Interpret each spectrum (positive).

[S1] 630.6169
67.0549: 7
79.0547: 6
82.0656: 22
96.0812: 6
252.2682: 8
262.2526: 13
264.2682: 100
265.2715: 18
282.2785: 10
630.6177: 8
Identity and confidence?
Head-group and chain ions give ceramide: Cer 18:1;O2/24:1, C42H81NO3, [M+H-H2O]+. Double-bond positions are not determined. RT = 290 s.
Peaks: 630.6177: C42H80NO2+ precursor; 282.2785: C18H36NO+; 264.2682: C18H34N+; 262.2526: C18H32N+; 252.2682: C17H34N+; 96.0812: C6H10N+; 82.0656: C5H8N+; 79.0547: C6H7+; 67.0549: C5H7+

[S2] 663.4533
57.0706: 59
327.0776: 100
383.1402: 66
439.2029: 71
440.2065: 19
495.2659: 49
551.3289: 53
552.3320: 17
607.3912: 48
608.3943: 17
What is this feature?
Level 3: C42H63O4P | [M+H]+ | Tris(2,4-di-tert-butylphenyl)phosphate or isomer | CC(C)(C)c1ccc(OP(=O)(Oc2ccc(C(C)(C)C)cc2C(C)(C)C)Oc2ccc(C(C)(C)C)cc2C(C)(C)C)c(C(C)(C)C)c1. RT = 282 s.
Peaks: 607.3912: C38H56O4P+; 551.3289: C34H48O4P+; 495.2659: C30H40O4P+; 439.2029: C26H32O4P+; 383.1402: C22H24O4P+; 327.0776: C18H16O4P+

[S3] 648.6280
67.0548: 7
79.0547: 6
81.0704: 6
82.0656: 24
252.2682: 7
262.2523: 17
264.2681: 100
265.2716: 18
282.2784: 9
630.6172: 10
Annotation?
Cer 18:1;O2/24:1, C42H81NO3, [M+H]+; ceramide by its class-specific fragments. RT = 292 s.
Peaks: 630.6172: C42H80NO2+; 264.2681: C18H34N+; 262.2523: C18H32N+; 252.2682: C17H34N+; 82.0656: C5H8N+; 81.0704: C6H9+; 79.0547: C6H7+; 67.0548: C5H7+

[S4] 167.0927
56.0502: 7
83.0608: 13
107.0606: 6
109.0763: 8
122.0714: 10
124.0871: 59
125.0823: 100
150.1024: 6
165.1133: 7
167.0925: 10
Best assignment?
Ion C7H11N4O+, likely [M+H]+ of C7H10N4O; structure open. Class: Organonitrogen compounds. (p = 0.92). RT = 295 s.
Peaks: 167.0925: C7H11N4O+ precursor; 125.0823: C5H9N4+; 124.0871: C6H10N3+; 122.0714: C6H8N3+; 109.0763: C6H9N2+; 107.0606: C6H7N2+; 83.0608: C4H7N2+; 56.0502: C3H6N+
Possible structures for C7H10N4O [M+H]+ (probability): CC(=O)Nc1nc(C)nc(C)n1 (in silico) 0.06; CC(=O)Nc1nnc(C)c(C)n1 (in silico) 0.05; N-[6-(methylamino)pyrimidin-4-yl]acetamide, CNc1cc(NC(C)=O)ncn1 0.04; something else 0.85

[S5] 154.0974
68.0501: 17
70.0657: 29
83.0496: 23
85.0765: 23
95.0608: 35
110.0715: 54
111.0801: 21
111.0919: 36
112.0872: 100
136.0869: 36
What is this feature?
Ion C7H12N3O+, likely [M+H]+ of C7H11N3O; structure open. (p = 0.83). RT = 281 s.
Peaks: 136.0869: C7H10N3+; 112.0872: C5H10N3+; 111.0919: C6H11N2+; 110.0715: C5H8N3+; 95.0608: C5H7N2+; 85.0765: C4H9N2+; 83.0496: C5H7O+; 70.0657: C4H8N+; 68.0501: C4H6N+
Possible structures for C7H11N3O [M+H]+ (probability): N-Acetylhistamine, CC(=O)NCCc1c[nH]cn1 0.23; something else 0.77

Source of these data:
Species: Mus musculus
MS platform: Q Exactive
Run details: material: heart slices; method: C8 column, positive mode, Q Exactive; latitude and longitude as deposited: 35.19 N, 97.44 W; extract: methanol-water (1:1)
Title: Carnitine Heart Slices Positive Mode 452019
